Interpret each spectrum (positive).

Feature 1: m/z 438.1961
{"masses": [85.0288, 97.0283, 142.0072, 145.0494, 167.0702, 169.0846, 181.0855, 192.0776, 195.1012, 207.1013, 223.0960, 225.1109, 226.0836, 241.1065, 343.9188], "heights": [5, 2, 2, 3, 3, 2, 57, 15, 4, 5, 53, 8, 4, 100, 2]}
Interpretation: Likely formula C18H28O11 ([M+NH4]+, ion C18H32NO11+). Estimated probability 0.98. RT = 2.0 min.
Possible structures for C18H28O11 [M+NH4]+ (probability): 11% COc1cc(C(O)C(CO)OC2OC(CO)C(O)C(O)C2O)cc(OC)c1OC | 4% COc1cc(C(O)C(O)COC2OC(CO)C(O)C(O)C2O)cc(OC)c1OC (in silico) | 85% not listed
Peak formulas, by exact mass: 241.1065: C12H17O5+ (loss of C6H15NO6) | 225.1109: C12H17O4+ | 223.0960: C12H15O4+ | 207.1013: C12H15O3+ | 192.0776: C11H12O3+• | 181.0855: C10H13O3+ | 85.0288: C4H5O2+

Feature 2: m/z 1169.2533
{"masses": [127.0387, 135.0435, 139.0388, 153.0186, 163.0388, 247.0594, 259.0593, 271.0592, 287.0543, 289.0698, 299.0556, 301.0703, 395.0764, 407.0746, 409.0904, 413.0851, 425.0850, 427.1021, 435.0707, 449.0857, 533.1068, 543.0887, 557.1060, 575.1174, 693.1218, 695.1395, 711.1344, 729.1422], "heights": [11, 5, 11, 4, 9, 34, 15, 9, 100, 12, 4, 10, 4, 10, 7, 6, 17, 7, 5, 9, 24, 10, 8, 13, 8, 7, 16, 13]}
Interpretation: No confident match or formula. RT = 2.0 min

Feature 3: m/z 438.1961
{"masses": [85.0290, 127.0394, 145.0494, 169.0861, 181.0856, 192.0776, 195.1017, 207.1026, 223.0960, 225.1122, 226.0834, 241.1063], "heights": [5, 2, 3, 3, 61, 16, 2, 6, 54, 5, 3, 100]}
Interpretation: Likely formula C18H28O11 ([M+NH4]+, ion C18H32NO11+). Estimated probability 0.98. RT = 2.0 min.
Possible structures for C18H28O11 [M+NH4]+ (probability): 11% COc1cc(C(O)C(CO)OC2OC(CO)C(O)C(O)C2O)cc(OC)c1OC | 4% COc1cc(C(O)C(O)COC2OC(CO)C(O)C(O)C2O)cc(OC)c1OC (in silico) | 85% not listed
Peak formulas, by exact mass: 241.1063: C12H17O5+ (loss of C6H15NO6) | 225.1122: C12H17O4+ | 223.0960: C12H15O4+ | 207.1026: C12H15O3+ | 192.0776: C11H12O3+• | 181.0856: C10H13O3+ | 85.0290: C4H5O2+

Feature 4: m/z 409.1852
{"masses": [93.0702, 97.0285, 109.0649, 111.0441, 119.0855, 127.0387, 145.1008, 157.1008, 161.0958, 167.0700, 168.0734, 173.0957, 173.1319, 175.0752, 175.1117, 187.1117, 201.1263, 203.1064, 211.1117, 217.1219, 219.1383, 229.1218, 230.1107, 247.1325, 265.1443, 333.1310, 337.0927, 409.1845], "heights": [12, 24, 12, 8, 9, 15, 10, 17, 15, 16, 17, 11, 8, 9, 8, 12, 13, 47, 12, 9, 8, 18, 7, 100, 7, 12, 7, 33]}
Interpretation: The ion is C21H29O8+. Estimated probability 0.98. RT = 2.0 min.
Peak formulas, by exact mass: 409.1845: C21H29O8+ precursor | 337.0927: C16H17O8+ (loss of C5H12) | 265.1443: C15H21O4+ (loss of C6H8O4) | 247.1325: C15H19O3+ (loss of C6H10O5) | 229.1218: C15H17O2+ (loss of C6H12O6) | 219.1383: C14H19O2+ (loss of C7H10O6) | 217.1219: C14H17O2+ (loss of C7H12O6) | 211.1117: C15H15O+ (loss of C6H14O7) | 203.1064: C13H15O2+ | 201.1263: C14H17O+ | 187.1117: C13H15O+ | 175.1117: C12H15O+ | 175.0752: C11H11O2+ | 173.1319: C13H17+ | 173.0957: C12H13O+ | 167.0700: C9H11O3+ | 161.0958: C11H13O+ | 157.1008: C12H13+ | 145.1008: C11H13+ | 127.0387: C6H7O3+ | 119.0855: C9H11+ | 111.0441: C6H7O2+ | 109.0649: C7H9O+ | 97.0285: C5H5O2+ | 93.0702: C7H9+

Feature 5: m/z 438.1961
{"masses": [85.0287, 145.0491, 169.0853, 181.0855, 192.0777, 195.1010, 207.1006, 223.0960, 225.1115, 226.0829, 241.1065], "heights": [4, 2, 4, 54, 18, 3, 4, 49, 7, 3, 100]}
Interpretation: Likely formula C18H28O11 ([M+NH4]+, ion C18H32NO11+). Estimated probability 0.98. RT = 2.1 min.
Possible structures for C18H28O11 [M+NH4]+ (probability): 11% COc1cc(C(O)C(CO)OC2OC(CO)C(O)C(O)C2O)cc(OC)c1OC | 4% COc1cc(C(O)C(O)COC2OC(CO)C(O)C(O)C2O)cc(OC)c1OC (in silico) | 85% not listed
Peak formulas, by exact mass: 241.1065: C12H17O5+ (loss of C6H15NO6) | 225.1115: C12H17O4+ | 223.0960: C12H15O4+ | 192.0777: C11H12O3+• | 181.0855: C10H13O3+ | 85.0287: C4H5O2+

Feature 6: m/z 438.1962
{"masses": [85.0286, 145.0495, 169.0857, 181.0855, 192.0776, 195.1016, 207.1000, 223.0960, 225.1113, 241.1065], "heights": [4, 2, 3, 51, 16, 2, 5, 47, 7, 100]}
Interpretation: Likely formula C18H28O11 ([M+NH4]+, ion C18H32NO11+). Estimated probability 0.98. RT = 2.1 min.
Possible structures for C18H28O11 [M+NH4]+ (probability): 11% COc1cc(C(O)C(CO)OC2OC(CO)C(O)C(O)C2O)cc(OC)c1OC | 4% COc1cc(C(O)C(O)COC2OC(CO)C(O)C(O)C2O)cc(OC)c1OC (in silico) | 85% not listed
Peak formulas, by exact mass: 241.1065: C12H17O5+ (loss of C6H15NO6) | 225.1113: C12H17O4+ | 223.0960: C12H15O4+ | 192.0776: C11H12O3+• | 181.0855: C10H13O3+ | 85.0286: C4H5O2+

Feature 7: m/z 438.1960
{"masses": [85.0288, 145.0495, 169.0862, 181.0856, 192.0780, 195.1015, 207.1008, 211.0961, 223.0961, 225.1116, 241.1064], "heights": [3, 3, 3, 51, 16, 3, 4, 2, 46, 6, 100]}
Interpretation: Likely formula C18H28O11 ([M+NH4]+, ion C18H32NO11+). Estimated probability 0.98. RT = 2.1 min.
Possible structures for C18H28O11 [M+NH4]+ (probability): 11% COc1cc(C(O)C(CO)OC2OC(CO)C(O)C(O)C2O)cc(OC)c1OC | 4% COc1cc(C(O)C(O)COC2OC(CO)C(O)C(O)C2O)cc(OC)c1OC (in silico) | 85% not listed
Peak formulas, by exact mass: 241.1064: C12H17O5+ (loss of C6H15NO6) | 225.1116: C12H17O4+ | 223.0961: C12H15O4+ | 207.1008: C12H15O3+ | 192.0780: C11H12O3+• | 181.0856: C10H13O3+

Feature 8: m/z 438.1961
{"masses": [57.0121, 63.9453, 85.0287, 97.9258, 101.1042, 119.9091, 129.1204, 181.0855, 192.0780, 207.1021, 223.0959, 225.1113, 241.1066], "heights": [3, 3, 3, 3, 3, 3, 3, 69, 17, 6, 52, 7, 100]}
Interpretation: Likely formula C18H28O11 ([M+NH4]+, ion C18H32NO11+). Estimated probability 0.98. RT = 2.1 min.
Possible structures for C18H28O11 [M+NH4]+ (probability): 11% COc1cc(C(O)C(CO)OC2OC(CO)C(O)C(O)C2O)cc(OC)c1OC | 4% COc1cc(C(O)C(O)COC2OC(CO)C(O)C(O)C2O)cc(OC)c1OC (in silico) | 85% not listed
Peak formulas, by exact mass: 241.1066: C12H17O5+ (loss of C6H15NO6) | 225.1113: C12H17O4+ | 223.0959: C12H15O4+ | 207.1021: C12H15O3+ | 192.0780: C11H12O3+• | 181.0855: C10H13O3+

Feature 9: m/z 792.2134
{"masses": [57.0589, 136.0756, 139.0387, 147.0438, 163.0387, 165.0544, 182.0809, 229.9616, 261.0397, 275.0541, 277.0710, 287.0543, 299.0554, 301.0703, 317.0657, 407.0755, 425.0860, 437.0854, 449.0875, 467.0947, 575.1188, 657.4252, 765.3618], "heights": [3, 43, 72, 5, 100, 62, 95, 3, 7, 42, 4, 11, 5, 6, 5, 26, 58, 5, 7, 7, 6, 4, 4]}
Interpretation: No annotation. RT = 2.3 min

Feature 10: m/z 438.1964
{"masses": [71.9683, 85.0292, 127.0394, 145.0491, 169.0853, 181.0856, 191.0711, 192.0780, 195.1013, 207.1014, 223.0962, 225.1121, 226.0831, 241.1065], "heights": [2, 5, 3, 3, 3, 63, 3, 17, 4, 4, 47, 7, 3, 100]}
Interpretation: Likely formula C18H28O11 ([M+NH4]+, ion C18H32NO11+). Estimated probability 0.98. RT = 2.3 min.
Possible structures for C18H28O11 [M+NH4]+ (probability): 11% COc1cc(C(O)C(CO)OC2OC(CO)C(O)C(O)C2O)cc(OC)c1OC | 4% COc1cc(C(O)C(O)COC2OC(CO)C(O)C(O)C2O)cc(OC)c1OC (in silico) | 85% not listed
Peak formulas, by exact mass: 241.1065: C12H17O5+ (loss of C6H15NO6) | 225.1121: C12H17O4+ | 223.0962: C12H15O4+ | 207.1014: C12H15O3+ | 195.1013: C11H15O3+ | 192.0780: C11H12O3+• | 181.0856: C10H13O3+ | 85.0292: C4H5O2+

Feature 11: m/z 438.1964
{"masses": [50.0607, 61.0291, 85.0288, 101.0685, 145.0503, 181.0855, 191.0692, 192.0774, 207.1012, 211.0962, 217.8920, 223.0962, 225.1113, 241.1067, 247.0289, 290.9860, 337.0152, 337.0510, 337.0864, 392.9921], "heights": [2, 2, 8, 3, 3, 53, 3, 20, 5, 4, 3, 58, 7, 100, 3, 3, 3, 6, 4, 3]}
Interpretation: Likely formula C18H28O11 ([M+NH4]+, ion C18H32NO11+). Estimated probability 0.97. RT = 2.3 min.
Possible structures for C18H28O11 [M+NH4]+ (probability): 11% COc1cc(C(O)C(CO)OC2OC(CO)C(O)C(O)C2O)cc(OC)c1OC | 4% COc1cc(C(O)C(O)COC2OC(CO)C(O)C(O)C2O)cc(OC)c1OC (in silico) | 85% not listed
Peak formulas, by exact mass: 241.1067: C12H17O5+ (loss of C6H15NO6) | 225.1113: C12H17O4+ | 223.0962: C12H15O4+ | 211.0962: C11H15O4+ | 207.1012: C12H15O3+ | 192.0774: C11H12O3+• | 181.0855: C10H13O3+ | 85.0288: C4H5O2+

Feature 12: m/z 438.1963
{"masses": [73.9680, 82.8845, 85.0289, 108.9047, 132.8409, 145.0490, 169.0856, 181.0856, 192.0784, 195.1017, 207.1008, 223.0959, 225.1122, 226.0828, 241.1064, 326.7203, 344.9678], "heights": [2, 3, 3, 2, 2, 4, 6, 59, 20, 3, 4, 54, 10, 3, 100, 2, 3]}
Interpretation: Likely formula C18H28O11 ([M+NH4]+, ion C18H32NO11+). Estimated probability 0.98. RT = 2.4 min.
Possible structures for C18H28O11 [M+NH4]+ (probability): 11% COc1cc(C(O)C(CO)OC2OC(CO)C(O)C(O)C2O)cc(OC)c1OC | 4% COc1cc(C(O)C(O)COC2OC(CO)C(O)C(O)C2O)cc(OC)c1OC (in silico) | 85% not listed
Peak formulas, by exact mass: 241.1064: C12H17O5+ (loss of C6H15NO6) | 225.1122: C12H17O4+ | 223.0959: C12H15O4+ | 207.1008: C12H15O3+ | 192.0784: C11H12O3+• | 181.0856: C10H13O3+ | 169.0856: C9H13O3+

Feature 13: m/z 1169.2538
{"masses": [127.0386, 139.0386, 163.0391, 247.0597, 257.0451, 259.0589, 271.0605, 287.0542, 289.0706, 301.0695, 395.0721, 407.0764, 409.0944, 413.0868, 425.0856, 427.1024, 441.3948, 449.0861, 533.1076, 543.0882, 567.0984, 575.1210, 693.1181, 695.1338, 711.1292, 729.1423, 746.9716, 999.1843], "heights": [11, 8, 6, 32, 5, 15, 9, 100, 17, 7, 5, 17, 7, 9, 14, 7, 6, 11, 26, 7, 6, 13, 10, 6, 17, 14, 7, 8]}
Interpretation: Not annotated. RT = 2.4 min

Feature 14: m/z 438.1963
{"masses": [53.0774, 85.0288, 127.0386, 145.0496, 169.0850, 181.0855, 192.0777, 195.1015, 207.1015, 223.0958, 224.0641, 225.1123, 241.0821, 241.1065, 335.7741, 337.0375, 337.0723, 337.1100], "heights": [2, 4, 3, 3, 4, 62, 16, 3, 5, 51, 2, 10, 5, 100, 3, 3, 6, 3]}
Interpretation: Likely formula C18H28O11 ([M+NH4]+, ion C18H32NO11+). Estimated probability 0.98. RT = 2.4 min.
Possible structures for C18H28O11 [M+NH4]+ (probability): 11% COc1cc(C(O)C(CO)OC2OC(CO)C(O)C(O)C2O)cc(OC)c1OC | 4% COc1cc(C(O)C(O)COC2OC(CO)C(O)C(O)C2O)cc(OC)c1OC (in silico) | 85% not listed
Peak formulas, by exact mass: 241.1065: C12H17O5+ (loss of C6H15NO6) | 225.1123: C12H17O4+ | 223.0958: C12H15O4+ | 207.1015: C12H15O3+ | 192.0777: C11H12O3+• | 181.0855: C10H13O3+ | 169.0850: C9H13O3+ | 85.0288: C4H5O2+

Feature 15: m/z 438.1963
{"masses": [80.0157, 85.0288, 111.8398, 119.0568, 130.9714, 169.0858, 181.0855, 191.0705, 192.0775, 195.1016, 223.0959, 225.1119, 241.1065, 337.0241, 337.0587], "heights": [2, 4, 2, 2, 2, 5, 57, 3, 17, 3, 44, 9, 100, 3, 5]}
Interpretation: Likely formula C18H28O11 ([M+NH4]+, ion C18H32NO11+). Estimated probability 0.98. RT = 2.4 min.
Possible structures for C18H28O11 [M+NH4]+ (probability): 11% COc1cc(C(O)C(CO)OC2OC(CO)C(O)C(O)C2O)cc(OC)c1OC | 4% COc1cc(C(O)C(O)COC2OC(CO)C(O)C(O)C2O)cc(OC)c1OC (in silico) | 85% not listed
Peak formulas, by exact mass: 241.1065: C12H17O5+ (loss of C6H15NO6) | 225.1119: C12H17O4+ | 223.0959: C12H15O4+ | 192.0775: C11H12O3+• | 181.0855: C10H13O3+ | 169.0858: C9H13O3+ | 85.0288: C4H5O2+

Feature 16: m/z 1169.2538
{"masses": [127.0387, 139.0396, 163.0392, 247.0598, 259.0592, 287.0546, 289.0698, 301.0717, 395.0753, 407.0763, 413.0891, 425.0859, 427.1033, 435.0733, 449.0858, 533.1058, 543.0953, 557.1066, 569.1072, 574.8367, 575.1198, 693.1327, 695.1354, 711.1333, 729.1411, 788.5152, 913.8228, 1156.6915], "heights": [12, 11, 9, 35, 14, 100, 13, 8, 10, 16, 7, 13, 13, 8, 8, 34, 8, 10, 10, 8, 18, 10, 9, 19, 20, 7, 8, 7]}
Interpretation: Unknown. RT = 2.4 min

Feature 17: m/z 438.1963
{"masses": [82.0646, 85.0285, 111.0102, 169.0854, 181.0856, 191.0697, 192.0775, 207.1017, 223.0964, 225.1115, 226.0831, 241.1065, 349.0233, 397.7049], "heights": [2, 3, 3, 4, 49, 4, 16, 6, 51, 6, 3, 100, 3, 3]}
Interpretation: Likely formula C18H28O11 ([M+NH4]+, ion C18H32NO11+). Estimated probability 0.98. RT = 2.4 min.
Possible structures for C18H28O11 [M+NH4]+ (probability): 11% COc1cc(C(O)C(CO)OC2OC(CO)C(O)C(O)C2O)cc(OC)c1OC | 4% COc1cc(C(O)C(O)COC2OC(CO)C(O)C(O)C2O)cc(OC)c1OC (in silico) | 85% not listed
Peak formulas, by exact mass: 241.1065: C12H17O5+ (loss of C6H15NO6) | 225.1115: C12H17O4+ | 223.0964: C12H15O4+ | 207.1017: C12H15O3+ | 192.0775: C11H12O3+• | 191.0697: C11H11O3+ | 181.0856: C10H13O3+ | 169.0854: C9H13O3+

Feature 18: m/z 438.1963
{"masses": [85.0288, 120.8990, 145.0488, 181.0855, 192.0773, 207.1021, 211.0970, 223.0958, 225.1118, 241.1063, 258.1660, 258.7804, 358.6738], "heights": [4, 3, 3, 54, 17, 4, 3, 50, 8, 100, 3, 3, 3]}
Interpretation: Likely formula C18H28O11 ([M+NH4]+, ion C18H32NO11+). Estimated probability 0.98. RT = 2.4 min.
Possible structures for C18H28O11 [M+NH4]+ (probability): 11% COc1cc(C(O)C(CO)OC2OC(CO)C(O)C(O)C2O)cc(OC)c1OC | 4% COc1cc(C(O)C(O)COC2OC(CO)C(O)C(O)C2O)cc(OC)c1OC (in silico) | 85% not listed
Peak formulas, by exact mass: 241.1063: C12H17O5+ (loss of C6H15NO6) | 225.1118: C12H17O4+ | 223.0958: C12H15O4+ | 207.1021: C12H15O3+ | 192.0773: C11H12O3+• | 181.0855: C10H13O3+

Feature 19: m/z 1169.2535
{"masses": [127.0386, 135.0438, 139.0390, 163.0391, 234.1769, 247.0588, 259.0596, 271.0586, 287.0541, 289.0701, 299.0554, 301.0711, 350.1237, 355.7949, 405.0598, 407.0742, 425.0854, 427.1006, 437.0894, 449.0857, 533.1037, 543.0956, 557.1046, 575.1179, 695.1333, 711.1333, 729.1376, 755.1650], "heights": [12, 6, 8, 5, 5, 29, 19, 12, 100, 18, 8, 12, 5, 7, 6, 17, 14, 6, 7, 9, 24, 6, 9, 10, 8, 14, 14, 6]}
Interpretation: No annotation. RT = 2.5 min

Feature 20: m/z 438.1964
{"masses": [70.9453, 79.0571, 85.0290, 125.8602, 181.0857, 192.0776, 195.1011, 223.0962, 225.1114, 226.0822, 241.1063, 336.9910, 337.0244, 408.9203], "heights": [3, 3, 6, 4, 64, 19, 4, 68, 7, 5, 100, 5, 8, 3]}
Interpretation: Likely formula C18H28O11 ([M+NH4]+, ion C18H32NO11+). Estimated probability 0.97. RT = 2.5 min.
Possible structures for C18H28O11 [M+NH4]+ (probability): 11% COc1cc(C(O)C(CO)OC2OC(CO)C(O)C(O)C2O)cc(OC)c1OC | 4% COc1cc(C(O)C(O)COC2OC(CO)C(O)C(O)C2O)cc(OC)c1OC (in silico) | 85% not listed
Peak formulas, by exact mass: 241.1063: C12H17O5+ (loss of C6H15NO6) | 225.1114: C12H17O4+ | 223.0962: C12H15O4+ | 195.1011: C11H15O3+ | 192.0776: C11H12O3+• | 181.0857: C10H13O3+ | 85.0290: C4H5O2+

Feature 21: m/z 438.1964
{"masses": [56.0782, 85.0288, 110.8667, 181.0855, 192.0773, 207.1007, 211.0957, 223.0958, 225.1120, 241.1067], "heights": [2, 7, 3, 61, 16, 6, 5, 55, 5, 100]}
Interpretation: Likely formula C18H28O11 ([M+NH4]+, ion C18H32NO11+). Estimated probability 0.98. RT = 2.5 min.
Possible structures for C18H28O11 [M+NH4]+ (probability): 11% COc1cc(C(O)C(CO)OC2OC(CO)C(O)C(O)C2O)cc(OC)c1OC | 4% COc1cc(C(O)C(O)COC2OC(CO)C(O)C(O)C2O)cc(OC)c1OC (in silico) | 85% not listed
Peak formulas, by exact mass: 241.1067: C12H17O5+ (loss of C6H15NO6) | 225.1120: C12H17O4+ | 223.0958: C12H15O4+ | 211.0957: C11H15O4+ | 207.1007: C12H15O3+ | 192.0773: C11H12O3+• | 181.0855: C10H13O3+ | 85.0288: C4H5O2+

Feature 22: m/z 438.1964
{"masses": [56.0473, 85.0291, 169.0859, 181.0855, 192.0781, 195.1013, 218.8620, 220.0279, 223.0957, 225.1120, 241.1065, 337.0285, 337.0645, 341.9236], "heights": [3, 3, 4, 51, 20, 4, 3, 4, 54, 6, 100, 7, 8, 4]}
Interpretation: Likely formula C18H28O11 ([M+NH4]+, ion C18H32NO11+). Estimated probability 0.98. RT = 2.5 min.
Possible structures for C18H28O11 [M+NH4]+ (probability): 11% COc1cc(C(O)C(CO)OC2OC(CO)C(O)C(O)C2O)cc(OC)c1OC | 4% COc1cc(C(O)C(O)COC2OC(CO)C(O)C(O)C2O)cc(OC)c1OC (in silico) | 85% not listed
Peak formulas, by exact mass: 241.1065: C12H17O5+ (loss of C6H15NO6) | 225.1120: C12H17O4+ | 223.0957: C12H15O4+ | 192.0781: C11H12O3+• | 181.0855: C10H13O3+ | 169.0859: C9H13O3+

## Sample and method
Sample origin: Laurus nobilis
Mass spectrometer: Orbitrap Fusion
Study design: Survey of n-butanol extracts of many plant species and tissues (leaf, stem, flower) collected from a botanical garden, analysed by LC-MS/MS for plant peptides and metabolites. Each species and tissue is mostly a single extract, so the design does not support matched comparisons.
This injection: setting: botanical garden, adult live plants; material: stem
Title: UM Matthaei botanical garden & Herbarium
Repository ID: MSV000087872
